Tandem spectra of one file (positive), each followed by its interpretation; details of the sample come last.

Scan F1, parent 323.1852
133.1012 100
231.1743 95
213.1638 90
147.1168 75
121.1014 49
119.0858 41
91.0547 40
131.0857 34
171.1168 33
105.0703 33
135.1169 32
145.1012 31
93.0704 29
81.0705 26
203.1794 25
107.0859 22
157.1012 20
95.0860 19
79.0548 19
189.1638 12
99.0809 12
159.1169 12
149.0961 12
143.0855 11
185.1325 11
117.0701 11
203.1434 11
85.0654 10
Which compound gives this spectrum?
Likely formula C18H26O5 ([M+H]+, ion C18H27O5+). Estimated probability 0.81. Retention 9.3 min.
Peak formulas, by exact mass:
- 231.1743 C16H23O+ (C2H4O4 lost)
- 213.1638 C16H21+
- 203.1794 C15H23+
- 203.1434 C14H19O+
- 189.1638 C14H21+
- 185.1325 C14H17+
- 171.1168 C13H15+
- 159.1169 C12H15+
- 157.1012 C12H13+
- 149.0961 C10H13O+
- 147.1168 C11H15+
- 145.1012 C11H13+
- 143.0855 C11H11+
- 135.1169 C10H15+
- 133.1012 C10H13+
- 131.0857 C10H11+
- 121.1014 C9H13+
- 119.0858 C9H11+
- 117.0701 C9H9+
- 107.0859 C8H11+
- 105.0703 C8H9+
- 99.0809 C6H11O+
- 95.0860 C7H11+
- 93.0704 C7H9+
- 91.0547 C7H7+
- 85.0654 C5H9O+
- 81.0705 C6H9+
- 79.0548 C6H7+

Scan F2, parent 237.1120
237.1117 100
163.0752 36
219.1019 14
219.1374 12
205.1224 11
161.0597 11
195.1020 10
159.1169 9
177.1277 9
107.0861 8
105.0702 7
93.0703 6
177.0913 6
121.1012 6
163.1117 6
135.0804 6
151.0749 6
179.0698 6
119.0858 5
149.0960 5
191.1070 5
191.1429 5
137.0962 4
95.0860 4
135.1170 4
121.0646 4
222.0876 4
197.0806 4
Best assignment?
Composition C13H17O4+; not identified further. May be an in-source fragment. Estimated probability 0.98. Retention 9.0 min.
Peak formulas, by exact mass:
- 237.1117 precursor
- 219.1019 C13H15O3+ (H2O lost)
- 197.0806 C10H13O4+ (C3H4 lost)
- 195.1020 C11H15O3+ (C2H2O lost)
- 191.1070 C12H15O2+ (CH2O2 lost)
- 179.0698 C10H11O3+ (C3H6O lost)
- 177.0913 C11H13O2+ (C2H4O2 lost)
- 163.1117 C11H15O+ (C2H2O3 lost)
- 163.0752 C10H11O2+ (C3H6O2 lost)
- 161.0597 C10H9O2+ (C3H8O2 lost)
- 159.1169 C12H15+ (CH2O4 lost)
- 151.0749 C9H11O2+ (C4H6O2 lost)
- 149.0960 C10H13O+ (C3H4O3 lost)
- 137.0962 C9H13O+
- 135.1170 C10H15+
- 135.0804 C9H11O+
- 121.1012 C9H13+
- 121.0646 C8H9O+
- 119.0858 C9H11+
- 107.0861 C8H11+
- 105.0702 C8H9+
- 95.0860 C7H11+
- 93.0703 C7H9+

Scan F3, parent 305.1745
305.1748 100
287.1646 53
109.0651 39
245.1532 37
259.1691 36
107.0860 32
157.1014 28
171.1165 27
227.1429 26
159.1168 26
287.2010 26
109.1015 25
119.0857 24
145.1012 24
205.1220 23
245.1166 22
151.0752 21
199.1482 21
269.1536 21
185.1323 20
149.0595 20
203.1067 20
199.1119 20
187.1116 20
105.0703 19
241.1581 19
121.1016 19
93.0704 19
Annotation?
Composition C18H25O4+; not identified further. Estimated probability 1.00. Retention 9.2 min.
Peak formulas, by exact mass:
- 305.1748 precursor
- 287.1646 C18H23O3+ (H2O lost)
- 269.1536 C18H21O2+ (2 H2O lost)
- 259.1691 C17H23O2+ (CH2O2 lost)
- 245.1532 C16H21O2+ (C2H4O2 lost)
- 227.1429 C16H19O+ (C2H6O3 lost)
- 205.1220 C13H17O2+
- 203.1067 C13H15O2+
- 199.1482 C15H19+
- 199.1119 C14H15O+
- 187.1116 C13H15O+
- 185.1323 C14H17+
- 171.1165 C13H15+
- 159.1168 C12H15+
- 157.1014 C12H13+
- 151.0752 C9H11O2+
- 149.0595 C9H9O2+
- 145.1012 C11H13+
- 121.1016 C9H13+
- 119.0857 C9H11+
- 109.1015 C8H13+
- 109.0651 C7H9O+
- 107.0860 C8H11+
- 105.0703 C8H9+
- 93.0704 C7H9+

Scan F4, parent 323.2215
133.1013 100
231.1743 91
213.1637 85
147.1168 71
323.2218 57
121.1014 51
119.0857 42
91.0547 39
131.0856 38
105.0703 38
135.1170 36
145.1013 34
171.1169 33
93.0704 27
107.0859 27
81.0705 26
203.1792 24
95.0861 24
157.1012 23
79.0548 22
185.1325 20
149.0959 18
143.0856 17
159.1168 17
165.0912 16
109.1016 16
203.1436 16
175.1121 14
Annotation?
Composition C19H31O4+; not identified further. Estimated probability 1.00. Retention 9.3 min.
Peak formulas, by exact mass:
- 323.2218 precursor
- 231.1743 C16H23O+ (C3H8O3 lost)
- 213.1637 C16H21+
- 203.1792 C15H23+
- 203.1436 C14H19O+
- 175.1121 C12H15O+
- 171.1169 C13H15+
- 165.0912 C10H13O2+
- 159.1168 C12H15+
- 157.1012 C12H13+
- 149.0959 C10H13O+
- 147.1168 C11H15+
- 145.1013 C11H13+
- 143.0856 C11H11+
- 135.1170 C10H15+
- 133.1013 C10H13+
- 131.0856 C10H11+
- 121.1014 C9H13+
- 119.0857 C9H11+
- 109.1016 C8H13+
- 107.0859 C8H11+
- 105.0703 C8H9+
- 95.0861 C7H11+
- 93.0704 C7H9+
- 91.0547 C7H7+
- 81.0705 C6H9+
- 79.0548 C6H7+

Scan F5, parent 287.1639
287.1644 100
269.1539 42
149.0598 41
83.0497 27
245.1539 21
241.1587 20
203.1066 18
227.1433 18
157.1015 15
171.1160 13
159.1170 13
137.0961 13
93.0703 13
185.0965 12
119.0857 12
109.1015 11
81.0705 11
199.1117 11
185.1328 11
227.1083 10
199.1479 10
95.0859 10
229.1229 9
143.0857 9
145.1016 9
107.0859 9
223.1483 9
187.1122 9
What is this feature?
Composition C18H23O3+; not identified further. Estimated probability 1.00. Retention 9.2 min.
Peak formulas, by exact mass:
- 287.1644 precursor
- 269.1539 C18H21O2+ (H2O lost)
- 245.1539 C16H21O2+ (C2H2O lost)
- 241.1587 C17H21O+ (CH2O2 lost)
- 229.1229 C15H17O2+ (C3H6O lost)
- 227.1433 C16H19O+ (C2H4O2 lost)
- 223.1483 C17H19+ (CH2O2 + H2O lost)
- 203.1066 C13H15O2+ (C5H8O lost)
- 199.1479 C15H19+ (C3H4O3 lost)
- 199.1117 C14H15O+ (C4H8O2 lost)
- 187.1122 C13H15O+
- 185.1328 C14H17+
- 185.0965 C13H13O+
- 159.1170 C12H15+
- 157.1015 C12H13+
- 149.0598 C9H9O2+
- 145.1016 C11H13+
- 143.0857 C11H11+
- 137.0961 C9H13O+
- 119.0857 C9H11+
- 109.1015 C8H13+
- 107.0859 C8H11+
- 95.0859 C7H11+
- 93.0703 C7H9+
- 83.0497 C5H7O+
- 81.0705 C6H9+

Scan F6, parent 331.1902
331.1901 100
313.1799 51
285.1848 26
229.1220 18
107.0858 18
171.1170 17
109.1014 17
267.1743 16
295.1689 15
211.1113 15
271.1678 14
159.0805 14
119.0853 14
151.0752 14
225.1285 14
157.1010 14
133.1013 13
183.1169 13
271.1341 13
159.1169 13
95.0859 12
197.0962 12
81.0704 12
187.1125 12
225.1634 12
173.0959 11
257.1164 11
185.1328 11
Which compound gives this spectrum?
Composition C20H27O4+; not identified further. Estimated probability 1.00. Retention 9.0 min.
Peak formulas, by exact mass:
- 331.1901 precursor
- 313.1799 C20H25O3+ (H2O lost)
- 295.1689 C20H23O2+ (2 H2O lost)
- 285.1848 C19H25O2+ (CH2O2 lost)
- 271.1341 C17H19O3+ (C3H8O lost)
- 267.1743 C19H23O+ (CH2O2 + H2O lost)
- 229.1220 C15H17O2+
- 225.1634 C17H21+
- 225.1285 C16H17O+
- 211.1113 C15H15O+
- 197.0962 C14H13O+
- 187.1125 C13H15O+
- 185.1328 C14H17+
- 183.1169 C14H15+
- 173.0959 C12H13O+
- 171.1170 C13H15+
- 159.1169 C12H15+
- 159.0805 C11H11O+
- 157.1010 C12H13+
- 151.0752 C9H11O2+
- 133.1013 C10H13+
- 119.0853 C9H11+
- 109.1014 C8H13+
- 107.0858 C8H11+
- 95.0859 C7H11+
- 81.0704 C6H9+

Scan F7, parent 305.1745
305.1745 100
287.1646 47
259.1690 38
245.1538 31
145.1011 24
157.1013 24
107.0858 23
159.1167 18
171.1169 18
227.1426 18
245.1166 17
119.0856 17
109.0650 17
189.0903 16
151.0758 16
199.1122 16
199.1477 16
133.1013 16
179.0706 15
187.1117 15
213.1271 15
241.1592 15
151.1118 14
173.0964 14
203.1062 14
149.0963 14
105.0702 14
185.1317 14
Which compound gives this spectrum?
Composition C18H25O4+; not identified further. Estimated probability 1.00. Retention 9.0 min.
Peak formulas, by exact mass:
- 305.1745 precursor
- 287.1646 C18H23O3+ (H2O lost)
- 259.1690 C17H23O2+ (CH2O2 lost)
- 245.1538 C16H21O2+ (C2H4O2 lost)
- 241.1592 C17H21O+ (CH2O2 + H2O lost)
- 227.1426 C16H19O+ (C2H6O3 lost)
- 213.1271 C15H17O+ (C3H8O3 lost)
- 203.1062 C13H15O2+
- 199.1477 C15H19+
- 199.1122 C14H15O+
- 187.1117 C13H15O+
- 179.0706 C10H11O3+
- 173.0964 C12H13O+
- 171.1169 C13H15+
- 159.1167 C12H15+
- 157.1013 C12H13+
- 151.1118 C10H15O+
- 151.0758 C9H11O2+
- 149.0963 C10H13O+
- 145.1011 C11H13+
- 133.1013 C10H13+
- 119.0856 C9H11+
- 109.0650 C7H9O+
- 107.0858 C8H11+
- 105.0702 C8H9+

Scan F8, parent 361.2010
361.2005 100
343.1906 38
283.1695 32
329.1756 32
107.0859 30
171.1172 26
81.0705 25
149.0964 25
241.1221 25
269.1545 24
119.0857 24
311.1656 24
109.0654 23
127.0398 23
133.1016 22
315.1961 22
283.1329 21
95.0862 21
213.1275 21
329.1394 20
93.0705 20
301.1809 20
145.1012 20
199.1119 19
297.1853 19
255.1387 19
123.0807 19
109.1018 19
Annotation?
Composition C21H29O5+; not identified further. Estimated probability 1.00. Retention 9.3 min.
Peak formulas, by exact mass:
- 361.2005 precursor
- 343.1906 C21H27O4+ (H2O lost)
- 329.1756 C20H25O4+ (CH4O lost)
- 315.1961 C20H27O3+ (CH2O2 lost)
- 311.1656 C20H23O3+ (CH6O2 lost)
- 301.1809 C19H25O3+ (C2H4O2 lost)
- 297.1853 C20H25O2+ (CH2O2 + H2O lost)
- 283.1695 C19H23O2+ (C2H6O3 lost)
- 283.1329 C18H19O3+ (C3H10O2 lost)
- 269.1545 C18H21O2+ (C3H8O3 lost)
- 255.1387 C17H19O2+
- 241.1221 C16H17O2+
- 213.1275 C15H17O+
- 199.1119 C14H15O+
- 171.1172 C13H15+
- 149.0964 C10H13O+
- 145.1012 C11H13+
- 133.1016 C10H13+
- 127.0398 C6H7O3+
- 123.0807 C8H11O+
- 119.0857 C9H11+
- 109.1018 C8H13+
- 109.0654 C7H9O+
- 107.0859 C8H11+
- 95.0862 C7H11+
- 93.0705 C7H9+
- 81.0705 C6H9+

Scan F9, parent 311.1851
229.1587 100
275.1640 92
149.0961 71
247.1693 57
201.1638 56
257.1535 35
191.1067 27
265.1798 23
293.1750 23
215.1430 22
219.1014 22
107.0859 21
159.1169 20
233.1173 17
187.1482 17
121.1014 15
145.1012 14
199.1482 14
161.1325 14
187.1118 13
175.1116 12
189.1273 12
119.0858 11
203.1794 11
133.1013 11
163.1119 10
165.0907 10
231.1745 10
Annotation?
Level 3: related to the [M+H]+ ion of 5,8-Dihydroxy-3,5,8-trimethyl-4a,5,6,7,7a,8,9,9a-octahydroazuleno[6,5-b]furan-2(4H)-one, CC1=C2CC3C(CCC3(C)O)C(C)(O)CC2OC1=O, with +C2H4O (+44.0262 Da). Ion C17H27O5+, neutral C17H26O5. The link is tentative. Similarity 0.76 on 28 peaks. Retention 9.0 min.
Peak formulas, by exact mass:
- 293.1750 C17H25O4+ (H2O lost)
- 275.1640 C17H23O3+ (2 H2O lost)
- 257.1535 C17H21O2+ (3 H2O lost)
- 247.1693 C16H23O2+ (CH2O2 + H2O lost)
- 233.1173 C14H17O3+ (C3H10O2 lost)
- 231.1745 C16H23O+ (CH4O4 lost)
- 229.1587 C16H21O+ (CH6O4 lost)
- 215.1430 C15H19O+ (C2H8O4 lost)
- 191.1067 C12H15O2+
- 189.1273 C13H17O+
- 187.1482 C14H19+
- 175.1116 C12H15O+
- 163.1119 C11H15O+
- 161.1325 C12H17+
- 159.1169 C12H15+
- 149.0961 C10H13O+
- 145.1012 C11H13+
- 133.1013 C10H13+
- 121.1014 C9H13+
- 119.0858 C9H11+
- 107.0859 C8H11+

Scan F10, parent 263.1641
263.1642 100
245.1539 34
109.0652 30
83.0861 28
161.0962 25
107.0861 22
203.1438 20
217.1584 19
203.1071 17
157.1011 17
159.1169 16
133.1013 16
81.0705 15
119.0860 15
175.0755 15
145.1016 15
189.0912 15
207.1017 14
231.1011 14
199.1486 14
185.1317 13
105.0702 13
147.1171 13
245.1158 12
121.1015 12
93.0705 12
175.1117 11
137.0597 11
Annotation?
Level 3: related to the [M+H]+ ion of parthenolide, C=C1C(=O)OC2C1CCC(C)=CCCC1(C)OC21, with +CH2 (+14.0157 Da). That gives C16H22O3 ([M+H]+). The scaffold is a hypothesis. Retention 9.3 min.
Peak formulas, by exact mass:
- 263.1642 precursor
- 245.1539 C16H21O2+ (H2O lost)
- 217.1584 C15H21O+ (CH2O2 lost)
- 203.1438 C14H19O+ (C2H4O2 lost)
- 203.1071 C13H15O2+ (C3H8O lost)
- 199.1486 C15H19+ (CH2O2 + H2O lost)
- 189.0912 C12H13O2+ (C4H10O lost)
- 175.1117 C12H15O+ (C4H8O2 lost)
- 175.0755 C11H11O2+ (C5H12O lost)
- 161.0962 C11H13O+
- 159.1169 C12H15+
- 157.1011 C12H13+
- 147.1171 C11H15+
- 145.1016 C11H13+
- 137.0597 C8H9O2+
- 133.1013 C10H13+
- 121.1015 C9H13+
- 119.0860 C9H11+
- 109.0652 C7H9O+
- 107.0861 C8H11+
- 105.0702 C8H9+
- 93.0705 C7H9+
- 83.0861 C6H11+
- 81.0705 C6H9+

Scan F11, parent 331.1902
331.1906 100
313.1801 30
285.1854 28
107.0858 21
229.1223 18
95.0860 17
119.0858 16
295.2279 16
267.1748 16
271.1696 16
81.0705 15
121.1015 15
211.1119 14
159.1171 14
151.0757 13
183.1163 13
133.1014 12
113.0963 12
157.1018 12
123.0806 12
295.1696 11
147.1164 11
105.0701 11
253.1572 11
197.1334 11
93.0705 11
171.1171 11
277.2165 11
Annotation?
Composition C20H27O4+; not identified further. Estimated probability 1.00. Retention 9.1 min.
Peak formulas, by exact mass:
- 331.1906 precursor
- 313.1801 C20H25O3+ (H2O lost)
- 295.1696 C20H23O2+ (2 H2O lost)
- 285.1854 C19H25O2+ (CH2O2 lost)
- 271.1696 C18H23O2+ (C2H4O2 lost)
- 267.1748 C19H23O+ (CH2O2 + H2O lost)
- 229.1223 C15H17O2+
- 211.1119 C15H15O+
- 197.1334 C15H17+
- 183.1163 C14H15+
- 171.1171 C13H15+
- 159.1171 C12H15+
- 157.1018 C12H13+
- 151.0757 C9H11O2+
- 147.1164 C11H15+
- 133.1014 C10H13+
- 123.0806 C8H11O+
- 121.1015 C9H13+
- 119.0858 C9H11+
- 113.0963 C7H13O+
- 107.0858 C8H11+
- 105.0701 C8H9+
- 95.0860 C7H11+
- 93.0705 C7H9+
- 81.0705 C6H9+

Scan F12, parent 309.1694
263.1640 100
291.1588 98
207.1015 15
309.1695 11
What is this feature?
Likely formula C17H24O5 ([M+H]+, ion C17H25O5+). Estimated probability 0.94. Retention 9.3 min.
Peak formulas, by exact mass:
- 309.1695 precursor
- 291.1588 C17H23O4+ (H2O lost)
- 263.1640 C16H23O3+ (CH2O2 lost)
- 207.1015 C12H15O3+

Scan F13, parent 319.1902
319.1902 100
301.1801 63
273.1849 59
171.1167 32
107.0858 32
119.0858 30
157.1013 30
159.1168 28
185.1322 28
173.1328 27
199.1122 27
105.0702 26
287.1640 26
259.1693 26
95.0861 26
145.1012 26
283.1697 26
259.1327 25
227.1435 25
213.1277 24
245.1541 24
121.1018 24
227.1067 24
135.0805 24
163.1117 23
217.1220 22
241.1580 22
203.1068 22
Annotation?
Composition C19H27O4+; not identified further. Estimated probability 1.00. Retention 9.3 min.
Peak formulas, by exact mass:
- 319.1902 precursor
- 301.1801 C19H25O3+ (H2O lost)
- 287.1640 C18H23O3+ (CH4O lost)
- 283.1697 C19H23O2+ (2 H2O lost)
- 273.1849 C18H25O2+ (CH2O2 lost)
- 259.1693 C17H23O2+ (C2H4O2 lost)
- 259.1327 C16H19O3+ (C3H8O lost)
- 245.1541 C16H21O2+ (C3H6O2 lost)
- 227.1435 C16H19O+ (C3H8O3 lost)
- 217.1220 C14H17O2+
- 213.1277 C15H17O+
- 203.1068 C13H15O2+
- 199.1122 C14H15O+
- 185.1322 C14H17+
- 173.1328 C13H17+
- 171.1167 C13H15+
- 163.1117 C11H15O+
- 159.1168 C12H15+
- 157.1013 C12H13+
- 145.1012 C11H13+
- 135.0805 C9H11O+
- 121.1018 C9H13+
- 119.0858 C9H11+
- 107.0858 C8H11+
- 105.0702 C8H9+
- 95.0861 C7H11+

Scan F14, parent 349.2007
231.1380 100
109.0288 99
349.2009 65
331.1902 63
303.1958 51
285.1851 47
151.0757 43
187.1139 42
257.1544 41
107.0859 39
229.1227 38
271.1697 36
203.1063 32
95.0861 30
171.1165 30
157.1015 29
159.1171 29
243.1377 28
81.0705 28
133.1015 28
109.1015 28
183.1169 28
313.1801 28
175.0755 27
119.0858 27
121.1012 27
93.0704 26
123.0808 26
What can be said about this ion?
Likely formula C20H28O5 ([M+H]+, ion C20H29O5+). Estimated probability 0.83. Retention 9.3 min.
Peak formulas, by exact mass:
- 349.2009 precursor
- 331.1902 C20H27O4+ (H2O lost)
- 313.1801 C20H25O3+ (2 H2O lost)
- 303.1958 C19H27O3+ (CH2O2 lost)
- 285.1851 C19H25O2+ (CH2O2 + H2O lost)
- 271.1697 C18H23O2+ (C2H6O3 lost)
- 257.1544 C17H21O2+ (C3H8O3 lost)
- 243.1377 C16H19O2+
- 231.1380 C15H19O2+
- 229.1227 C15H17O2+
- 203.1063 C13H15O2+
- 183.1169 C14H15+
- 175.0755 C11H11O2+
- 171.1165 C13H15+
- 159.1171 C12H15+
- 157.1015 C12H13+
- 151.0757 C9H11O2+
- 133.1015 C10H13+
- 123.0808 C8H11O+
- 121.1012 C9H13+
- 119.0858 C9H11+
- 109.1015 C8H13+
- 109.0288 C6H5O2+
- 107.0859 C8H11+
- 95.0861 C7H11+
- 93.0704 C7H9+
- 81.0705 C6H9+

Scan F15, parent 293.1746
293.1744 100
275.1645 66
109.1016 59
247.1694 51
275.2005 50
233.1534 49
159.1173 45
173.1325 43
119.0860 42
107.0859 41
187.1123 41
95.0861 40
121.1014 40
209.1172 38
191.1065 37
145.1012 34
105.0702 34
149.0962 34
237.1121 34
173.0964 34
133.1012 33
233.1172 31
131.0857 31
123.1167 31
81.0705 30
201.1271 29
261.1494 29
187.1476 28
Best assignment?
Composition C17H25O4+; not identified further. Estimated probability 0.99. Retention 9.3 min.
Peak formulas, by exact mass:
- 293.1744 precursor
- 275.1645 C17H23O3+ (H2O lost)
- 261.1494 C16H21O3+ (CH4O lost)
- 247.1694 C16H23O2+ (CH2O2 lost)
- 237.1121 C13H17O4+ (C4H8 lost)
- 233.1534 C15H21O2+ (C2H4O2 lost)
- 233.1172 C14H17O3+ (C3H8O lost)
- 209.1172 C12H17O3+ (C5H8O lost)
- 201.1271 C14H17O+ (C3H8O3 lost)
- 191.1065 C12H15O2+
- 187.1476 C14H19+
- 187.1123 C13H15O+
- 173.1325 C13H17+
- 173.0964 C12H13O+
- 159.1173 C12H15+
- 149.0962 C10H13O+
- 145.1012 C11H13+
- 133.1012 C10H13+
- 131.0857 C10H11+
- 123.1167 C9H15+
- 121.1014 C9H13+
- 119.0860 C9H11+
- 109.1016 C8H13+
- 107.0859 C8H11+
- 105.0702 C8H9+
- 95.0861 C7H11+
- 81.0705 C6H9+

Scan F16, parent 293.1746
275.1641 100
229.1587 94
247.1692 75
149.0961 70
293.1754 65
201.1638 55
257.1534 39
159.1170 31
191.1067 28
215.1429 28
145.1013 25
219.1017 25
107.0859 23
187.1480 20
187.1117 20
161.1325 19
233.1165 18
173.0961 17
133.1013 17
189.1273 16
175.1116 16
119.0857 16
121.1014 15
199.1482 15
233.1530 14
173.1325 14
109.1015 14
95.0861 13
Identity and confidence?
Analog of parthenolide (C=C1C(=O)OC2C1CCC(C)=CCCC1(C)OC21); mass difference +44.0262, +C2H4O. That gives C17H24O4 ([M+H]+). Treat the relationship as a lead only. Retention 9.0 min.
Peak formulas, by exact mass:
- 293.1754 precursor
- 275.1641 C17H23O3+ (H2O lost)
- 257.1534 C17H21O2+ (2 H2O lost)
- 247.1692 C16H23O2+ (CH2O2 lost)
- 229.1587 C16H21O+ (CH2O2 + H2O lost)
- 219.1017 C13H15O3+ (C4H10O lost)
- 215.1429 C15H19O+ (C2H6O3 lost)
- 191.1067 C12H15O2+
- 189.1273 C13H17O+
- 187.1480 C14H19+
- 187.1117 C13H15O+
- 175.1116 C12H15O+
- 173.0961 C12H13O+
- 161.1325 C12H17+
- 159.1170 C12H15+
- 149.0961 C10H13O+
- 145.1013 C11H13+
- 133.1013 C10H13+
- 121.1014 C9H13+
- 119.0857 C9H11+
- 109.1015 C8H13+
- 107.0859 C8H11+
- 95.0861 C7H11+

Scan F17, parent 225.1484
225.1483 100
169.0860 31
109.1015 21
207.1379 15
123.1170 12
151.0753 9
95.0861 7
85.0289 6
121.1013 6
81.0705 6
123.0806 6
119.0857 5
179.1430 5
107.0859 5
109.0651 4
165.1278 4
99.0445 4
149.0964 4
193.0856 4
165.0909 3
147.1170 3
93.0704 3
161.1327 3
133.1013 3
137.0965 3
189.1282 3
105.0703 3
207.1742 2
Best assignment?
Likely formula C13H20O3 ([M+H]+, ion C13H21O3+). Estimated probability 0.76. Retention 9.3 min.
Peak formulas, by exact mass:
- 225.1483 precursor
- 207.1379 C13H19O2+ (H2O lost)
- 189.1282 C13H17O+ (2 H2O lost)
- 179.1430 C12H19O+ (CH2O2 lost)
- 169.0860 C9H13O3+ (C4H8 lost)
- 165.1278 C11H17O+ (C2H4O2 lost)
- 165.0909 C10H13O2+ (C3H8O lost)
- 161.1327 C12H17+ (CH2O2 + H2O lost)
- 151.0753 C9H11O2+ (C4H10O lost)
- 149.0964 C10H13O+ (C3H8O2 lost)
- 147.1170 C11H15+ (C2H6O3 lost)
- 137.0965 C9H13O+ (C4H8O2 lost)
- 133.1013 C10H13+ (C3H8O3 lost)
- 123.1170 C9H15+
- 123.0806 C8H11O+
- 121.1013 C9H13+
- 119.0857 C9H11+
- 109.1015 C8H13+
- 109.0651 C7H9O+
- 107.0859 C8H11+
- 105.0703 C8H9+
- 99.0445 C5H7O2+
- 95.0861 C7H11+
- 93.0704 C7H9+
- 85.0289 C4H5O2+
- 81.0705 C6H9+

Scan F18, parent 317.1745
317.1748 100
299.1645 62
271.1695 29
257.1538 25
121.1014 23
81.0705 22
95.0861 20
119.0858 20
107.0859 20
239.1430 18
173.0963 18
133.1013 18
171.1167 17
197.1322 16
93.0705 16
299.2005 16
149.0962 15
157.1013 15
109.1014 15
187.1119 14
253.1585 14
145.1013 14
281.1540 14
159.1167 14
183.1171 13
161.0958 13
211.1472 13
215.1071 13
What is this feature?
Composition C19H25O4+; not identified further. Estimated probability 1.00. Retention 9.4 min.
Peak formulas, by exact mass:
- 317.1748 precursor
- 299.1645 C19H23O3+ (H2O lost)
- 281.1540 C19H21O2+ (2 H2O lost)
- 271.1695 C18H23O2+ (CH2O2 lost)
- 257.1538 C17H21O2+ (C2H4O2 lost)
- 253.1585 C18H21O+ (CH2O2 + H2O lost)
- 239.1430 C17H19O+ (C2H6O3 lost)
- 215.1071 C14H15O2+
- 197.1322 C15H17+
- 187.1119 C13H15O+
- 183.1171 C14H15+
- 173.0963 C12H13O+
- 171.1167 C13H15+
- 161.0958 C11H13O+
- 159.1167 C12H15+
- 157.1013 C12H13+
- 149.0962 C10H13O+
- 145.1013 C11H13+
- 133.1013 C10H13+
- 121.1014 C9H13+
- 119.0858 C9H11+
- 109.1014 C8H13+
- 107.0859 C8H11+
- 95.0861 C7H11+
- 93.0705 C7H9+
- 81.0705 C6H9+

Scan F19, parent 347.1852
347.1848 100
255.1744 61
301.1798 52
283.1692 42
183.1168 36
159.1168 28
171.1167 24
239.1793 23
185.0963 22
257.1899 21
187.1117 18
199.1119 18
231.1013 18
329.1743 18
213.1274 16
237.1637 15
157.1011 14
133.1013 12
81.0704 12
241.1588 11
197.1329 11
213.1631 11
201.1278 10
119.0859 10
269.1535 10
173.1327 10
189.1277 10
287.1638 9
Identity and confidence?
Composition C20H27O5+; not identified further. Estimated probability 1.00. Retention 9.1 min.
Peak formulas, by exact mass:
- 347.1848 precursor
- 301.1798 C19H25O3+ (CH2O2 lost)
- 287.1638 C18H23O3+ (C2H4O2 lost)
- 283.1692 C19H23O2+ (CH2O2 + H2O lost)
- 269.1535 C18H21O2+ (C2H6O3 lost)
- 257.1899 C18H25O+ (C2H2O4 lost)
- 255.1744 C18H23O+ (C2H4O4 lost)
- 241.1588 C17H21O+
- 239.1793 C18H23+
- 237.1637 C18H21+
- 231.1013 C14H15O3+
- 213.1274 C15H17O+
- 201.1278 C14H17O+
- 199.1119 C14H15O+
- 197.1329 C15H17+
- 189.1277 C13H17O+
- 187.1117 C13H15O+
- 185.0963 C13H13O+
- 183.1168 C14H15+
- 173.1327 C13H17+
- 171.1167 C13H15+
- 159.1168 C12H15+
- 157.1011 C12H13+
- 133.1013 C10H13+
- 119.0859 C9H11+
- 81.0704 C6H9+

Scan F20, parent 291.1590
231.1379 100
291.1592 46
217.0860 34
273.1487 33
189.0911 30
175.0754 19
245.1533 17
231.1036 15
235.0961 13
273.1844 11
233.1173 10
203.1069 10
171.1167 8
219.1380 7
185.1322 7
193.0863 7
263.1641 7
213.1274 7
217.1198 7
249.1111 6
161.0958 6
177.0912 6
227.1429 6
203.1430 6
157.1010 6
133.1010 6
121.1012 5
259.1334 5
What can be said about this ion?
Composition C17H23O4+; not identified further. Estimated probability 1.00. Retention 9.2 min.
Peak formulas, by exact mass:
- 291.1592 precursor
- 273.1487 C17H21O3+ (H2O lost)
- 263.1641 C16H23O3+ (CO lost)
- 259.1334 C16H19O3+ (CH4O lost)
- 245.1533 C16H21O2+ (CH2O2 lost)
- 235.0961 C13H15O4+ (C4H8 lost)
- 233.1173 C14H17O3+ (C3H6O lost)
- 231.1379 C15H19O2+ (C2H4O2 lost)
- 227.1429 C16H19O+ (CH2O2 + H2O lost)
- 219.1380 C14H19O2+ (C3H4O2 lost)
- 217.0860 C13H13O3+ (C4H10O lost)
- 213.1274 C15H17O+ (C2H6O3 lost)
- 203.1430 C14H19O+ (C3H4O3 lost)
- 203.1069 C13H15O2+ (C4H8O2 lost)
- 193.0863 C11H13O3+ (C6H10O lost)
- 189.0911 C12H13O2+
- 185.1322 C14H17+
- 177.0912 C11H13O2+
- 175.0754 C11H11O2+
- 171.1167 C13H15+
- 161.0958 C11H13O+
- 157.1010 C12H13+
- 133.1010 C10H13+
- 121.1012 C9H13+

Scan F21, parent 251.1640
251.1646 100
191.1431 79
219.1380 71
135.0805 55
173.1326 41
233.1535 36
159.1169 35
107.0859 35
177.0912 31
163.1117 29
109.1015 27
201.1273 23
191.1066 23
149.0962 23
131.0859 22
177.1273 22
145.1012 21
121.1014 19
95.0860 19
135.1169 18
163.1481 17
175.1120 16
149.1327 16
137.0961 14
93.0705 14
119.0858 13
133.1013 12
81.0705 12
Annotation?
Composition C15H23O3+; not identified further. Estimated probability 1.00. Retention 9.4 min.
Peak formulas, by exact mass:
- 251.1646 precursor
- 233.1535 C15H21O2+ (H2O lost)
- 219.1380 C14H19O2+ (CH4O lost)
- 201.1273 C14H17O+ (CH6O2 lost)
- 191.1431 C13H19O+ (C2H4O2 lost)
- 191.1066 C12H15O2+ (C3H8O lost)
- 177.1273 C12H17O+ (C3H6O2 lost)
- 177.0912 C11H13O2+ (C4H10O lost)
- 175.1120 C12H15O+ (C3H8O2 lost)
- 173.1326 C13H17+ (C2H6O3 lost)
- 163.1481 C12H19+ (C3H4O3 lost)
- 163.1117 C11H15O+ (C4H8O2 lost)
- 159.1169 C12H15+ (C3H8O3 lost)
- 149.1327 C11H17+
- 149.0962 C10H13O+
- 145.1012 C11H13+
- 137.0961 C9H13O+
- 135.1169 C10H15+
- 135.0805 C9H11O+
- 133.1013 C10H13+
- 131.0859 C10H11+
- 121.1014 C9H13+
- 119.0858 C9H11+
- 109.1015 C8H13+
- 107.0859 C8H11+
- 95.0860 C7H11+
- 93.0705 C7H9+
- 81.0705 C6H9+

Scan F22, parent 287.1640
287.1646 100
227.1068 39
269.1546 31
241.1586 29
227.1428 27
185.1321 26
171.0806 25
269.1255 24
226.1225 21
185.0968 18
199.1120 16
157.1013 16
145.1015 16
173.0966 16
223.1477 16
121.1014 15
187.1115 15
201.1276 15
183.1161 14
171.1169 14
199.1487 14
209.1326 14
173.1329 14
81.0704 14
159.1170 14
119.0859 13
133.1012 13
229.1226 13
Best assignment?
Composition C18H23O3+; not identified further. Estimated probability 1.00. Retention 9.0 min.
Peak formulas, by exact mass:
- 287.1646 precursor
- 269.1546 C18H21O2+ (H2O lost)
- 241.1586 C17H21O+ (CH2O2 lost)
- 229.1226 C15H17O2+ (C3H6O lost)
- 227.1428 C16H19O+ (C2H4O2 lost)
- 227.1068 C15H15O2+ (C3H8O lost)
- 223.1477 C17H19+ (CH2O2 + H2O lost)
- 209.1326 C16H17+ (C2H6O3 lost)
- 201.1276 C14H17O+ (C4H6O2 lost)
- 199.1487 C15H19+ (C3H4O3 lost)
- 199.1120 C14H15O+ (C4H8O2 lost)
- 187.1115 C13H15O+
- 185.1321 C14H17+
- 185.0968 C13H13O+
- 173.1329 C13H17+
- 173.0966 C12H13O+
- 171.1169 C13H15+
- 171.0806 C12H11O+
- 159.1170 C12H15+
- 157.1013 C12H13+
- 145.1015 C11H13+
- 133.1012 C10H13+
- 121.1014 C9H13+
- 119.0859 C9H11+
- 81.0704 C6H9+

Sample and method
Source given for the study: environmental samples
Acquired on: Q Exactive
Preparation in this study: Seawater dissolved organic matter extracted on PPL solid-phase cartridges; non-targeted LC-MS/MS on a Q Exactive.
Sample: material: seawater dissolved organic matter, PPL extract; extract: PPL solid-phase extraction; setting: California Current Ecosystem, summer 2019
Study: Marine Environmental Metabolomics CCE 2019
